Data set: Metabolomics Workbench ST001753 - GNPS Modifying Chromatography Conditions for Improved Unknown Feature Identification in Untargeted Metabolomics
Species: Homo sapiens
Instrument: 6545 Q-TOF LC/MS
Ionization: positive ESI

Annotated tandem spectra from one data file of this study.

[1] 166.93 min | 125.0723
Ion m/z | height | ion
42.0336 | 0.36 | C2H4N+
43.0181 | 0.18 | C2H3O+
55.0185 | 0.09 | C3H3O+
57.0687 | 0.09 | C4H9+
66.0326 | 0.08 | C4H4N+
67.0173 | 0.05 | C4H3O+
69.0444 | 0.02 | 
83.0475 | 0.07 | 
83.0594 | 0.11 | C4H7N2+
84.0444 | 1.00 | C4H6NO+
96.0688 | 0.07 | 
107.0531 | 0.03 | 
108.0747 | 0.03 | 
125.0731 | 0.36 | 
What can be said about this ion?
The ion is C6H9N2O+. Confidence 0.92.

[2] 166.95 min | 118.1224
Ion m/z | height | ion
42.0341 | 0.08 | 
43.0172 | 0.03 | 
44.0499 | 1.00 | C2H6N+
45.0339 | 0.83 | C2H5O+
46.0649 | 0.15 | C2H8N+
58.0652 | 0.73 | C3H8N+
59.0731 | 0.82 | 
70.0640 | 0.08 | C4H8N+
72.0809 | 0.69 | C4H10N+
74.0956 | 0.26 | C4H12N+
86.0976 | 0.07 | 
100.1113 | 0.73 | C6H14N+
118.1221 | 0.26 | precursor
Which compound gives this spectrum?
C6H15NO, seen as [M+H]+. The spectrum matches N,N-Diethylethanolamine, CCN(CC)CCO (MSI level 2).

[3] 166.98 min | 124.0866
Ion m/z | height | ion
42.0345 | 0.44 | C2H4N+
66.0361 | 0.04 | 
69.0445 | 0.03 | C3H5N2+
77.0381 | 0.04 | 
79.0539 | 0.06 | 
83.0603 | 0.49 | C4H7N2+
96.0786 | 0.03 | 
107.0611 | 0.06 | C6H7N2+
124.0870 | 1.00 | precursor
Identity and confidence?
The ion is C6H10N3+. Confidence 1.00.

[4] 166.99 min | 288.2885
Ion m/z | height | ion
43.0539 | 0.05 | C3H7+
45.0340 | 0.08 | C2H5O+
57.0697 | 0.45 | C4H9+
59.0502 | 0.11 | 
69.0683 | 0.04 | 
71.0859 | 0.03 | C5H11+
77.0376 | 0.10 | 
87.0449 | 0.13 | C4H7O2+
88.0756 | 0.16 | 
106.0591 | 0.02 | 
106.0862 | 0.55 | 
133.0990 | 0.09 | 
244.0666 | 0.02 | 
288.2890 | 1.00 | precursor
Annotation?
The ion is C17H38NO2+. Confidence 1.00.

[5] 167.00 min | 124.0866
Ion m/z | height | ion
42.0345 | 0.69 | C2H4N+
56.0496 | 0.03 | 
59.0599 | 0.02 | 
66.0345 | 0.04 | C4H4N+
83.0606 | 0.53 | C4H7N2+
94.0642 | 0.02 | 
96.0833 | 0.02 | 
97.0643 | 0.03 | 
107.0591 | 0.10 | C6H7N2+
122.0210 | 0.02 | 
124.0868 | 1.00 | precursor
Which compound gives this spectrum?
The ion is C6H10N3+. Confidence 1.00.

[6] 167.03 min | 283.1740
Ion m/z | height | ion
45.0341 | 1.00 | C2H5O+
89.0599 | 0.67 | C4H9O2+ (*CCOCCO)
109.1010 | 0.03 | 
116.0578 | 0.04 | 
123.0426 | 0.04 | 
133.0867 | 0.18 | C6H13O3+ (*CCOCCOCCO)
141.0921 | 0.07 | 
177.0870 | 0.06 | 
183.1125 | 0.02 | 
209.0756 | 0.03 | 
225.1099 | 0.03 | 
239.2102 | 0.04 | 
267.0180 | 0.04 | 
Best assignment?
C12H26O7, seen as [M+H]+; assigned to Hexaethylene glycol, OCCOCCOCCOCCOCCOCCO. Class: Organooxygen compounds. Confidence 0.95.
Possible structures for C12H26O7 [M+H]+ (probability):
  Hexaethylene glycol, OCCOCCOCCOCCOCCOCCO: 0.95
  something else: 0.05

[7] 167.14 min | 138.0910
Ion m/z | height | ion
41.0382 | 0.03 | C3H5+
43.0178 | 0.04 | C2H3O+
67.0525 | 0.01 | 
69.0697 | 0.02 | 
79.0543 | 0.07 | C6H7+
91.0538 | 0.03 | C7H7+
93.0704 | 0.10 | C7H9+
94.0651 | 0.04 | C6H8N+
95.0729 | 0.05 | 
97.0653 | 0.02 | 
106.0657 | 0.06 | C7H8N+
110.0698 | 0.03 | 
110.0944 | 0.01 | 
120.0812 | 0.09 | C8H10N+
121.0883 | 0.63 | C8H11N+•
123.0661 | 0.03 | 
138.0912 | 1.00 | precursor
What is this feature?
The ion is C8H12NO+. Confidence 1.00.
Possible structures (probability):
  2,4,6-Trimethylpyridine 1-oxide, Cc1cc(C)[n+]([O-])c(C)c1 as [M+H]+: 0.17
  1-hydroxy-2,3,6-trimethylpyridin-1-ium, Cc1ccc(C)[n+](O)c1C as [M]+: 0.06
  something else: 0.77

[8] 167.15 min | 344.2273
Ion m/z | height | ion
45.0343 | 0.79 | C2H5O+
45.0455 | 0.82 | 
73.0671 | 0.03 | 
83.0861 | 0.04 | C6H11+
85.1008 | 0.08 | C6H13+
87.0411 | 0.04 | 
88.0755 | 0.20 | 
89.0596 | 1.00 | C4H9O2+ (*CCOCCO)
91.0374 | 0.02 | 
99.0461 | 0.06 | 
119.0797 | 0.08 | 
121.0490 | 0.05 | C4H9O4+
123.1158 | 0.08 | C9H15+
133.0843 | 0.67 | 
159.0794 | 0.06 | C11H11O+
177.1109 | 0.13 | C8H17O4+ (*CCOCCOCCOCCO)
180.1471 | 0.02 | 
224.1655 | 0.10 | C13H22NO2+
238.1765 | 0.02 | 
255.2021 | 0.07 | 
283.1664 | 0.04 | 
284.2918 | 0.04 | 
309.2763 | 0.03 | 
326.6993 | 0.02 | 
327.1963 | 0.07 | 
Which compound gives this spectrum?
C14H30O8, seen as [M+NH4]+; assigned to heptaethylene glycol, OCCOCCOCCOCCOCCOCCOCCO. Confidence 0.94.
Possible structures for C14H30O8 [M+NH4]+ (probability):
  heptaethylene glycol, OCCOCCOCCOCCOCCOCCOCCO: 0.94
  something else: 0.06

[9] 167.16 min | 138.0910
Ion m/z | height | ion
41.0391 | 0.01 | 
43.0178 | 0.03 | C2H3O+
56.0485 | 0.07 | C3H6N+
67.0550 | 0.04 | C5H7+
69.0704 | 0.07 | C5H9+
77.0375 | 0.10 | C6H5+
79.0542 | 0.16 | C6H7+
80.0484 | 0.03 | C5H6N+
83.0580 | 0.06 | 
91.0538 | 0.05 | C7H7+
93.0685 | 0.06 | 
95.0486 | 0.04 | C6H7O+
95.0719 | 0.09 | 
96.0788 | 0.03 | 
110.0961 | 0.10 | C7H12N+
121.0885 | 0.55 | C8H11N+•
121.1221 | 0.02 | 
122.0581 | 0.05 | 
123.0794 | 0.02 | 
138.0915 | 1.00 | precursor
Annotation?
Likely formula C8H11NO ([M+H]+, ion C8H12NO+). Confidence 0.71.
Possible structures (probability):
  2,4,6-Trimethylpyridine 1-oxide, Cc1cc(C)[n+]([O-])c(C)c1 as [M+H]+: 0.25
  1-hydroxy-2,4,5-trimethylpyridin-1-ium, Cc1cc(C)[n+](O)cc1C as [M]+: 0.13
  1-hydroxy-2,3,6-trimethylpyridin-1-ium, Cc1ccc(C)[n+](O)c1C as [M]+: 0.09
  1-hydroxy-2,3,4-trimethylpyridin-1-ium, Cc1cc[n+](O)c(C)c1C as [M]+: 0.07
  2,3,5-trimethyl-1-oxidopyridin-1-ium, Cc1cc(C)c(C)[n+]([O-])c1 as [M+H]+: 0.04
  something else: 0.42

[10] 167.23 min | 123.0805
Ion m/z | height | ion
41.0404 | 0.16 | 
43.0185 | 1.00 | C2H3O+
54.0321 | 0.09 | 
55.0173 | 0.18 | C3H3O+
55.0552 | 0.25 | C4H7+
81.0696 | 0.47 | C6H9+
91.0531 | 0.14 | C7H7+
95.0718 | 0.09 | 
96.0409 | 0.14 | 
108.0581 | 0.18 | 
123.0805 | 0.66 | precursor
Best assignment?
Likely formula C8H10O ([M+H]+, ion C8H11O+). Confidence 0.91.

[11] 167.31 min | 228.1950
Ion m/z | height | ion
55.0515 | 0.05 | 
67.0547 | 0.44 | C5H7+
69.0694 | 0.43 | C5H9+
81.0701 | 1.00 | C6H9+
83.0855 | 0.26 | C6H11+
85.0623 | 0.08 | 
95.0860 | 0.83 | C7H11+
97.1001 | 0.19 | C7H13+
98.0932 | 0.12 | 
109.0625 | 0.14 | 
109.1002 | 0.25 | C8H13+
133.0992 | 0.35 | 
147.1108 | 0.07 | 
211.1549 | 0.13 | 
211.1822 | 0.03 | 
Which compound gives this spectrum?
The ion is C13H26NO2+. Confidence 1.00.

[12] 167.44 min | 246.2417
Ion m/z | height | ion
43.0549 | 0.28 | C3H7+
57.0695 | 0.24 | C4H9+
73.0304 | 0.29 | 
88.0760 | 0.31 | C4H10NO+
124.0909 | 0.03 | 
127.0708 | 0.04 | 
163.0732 | 0.10 | 
188.1113 | 0.03 | 
202.2279 | 0.06 | 
228.1923 | 0.15 | 
228.2308 | 0.03 | C14H30NO+
229.2347 | 0.11 | 
229.2654 | 0.01 | 
246.2424 | 1.00 | precursor
Identity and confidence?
The ion is C14H32NO2+. Confidence 0.93.
Possible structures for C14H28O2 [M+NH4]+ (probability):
  Myristic acid, CCCCCCCCCCCCCC(=O)O: 0.30
  CC(C)CCCCCC(C)CCCC(=O)O (in silico): 0.03
  something else: 0.67
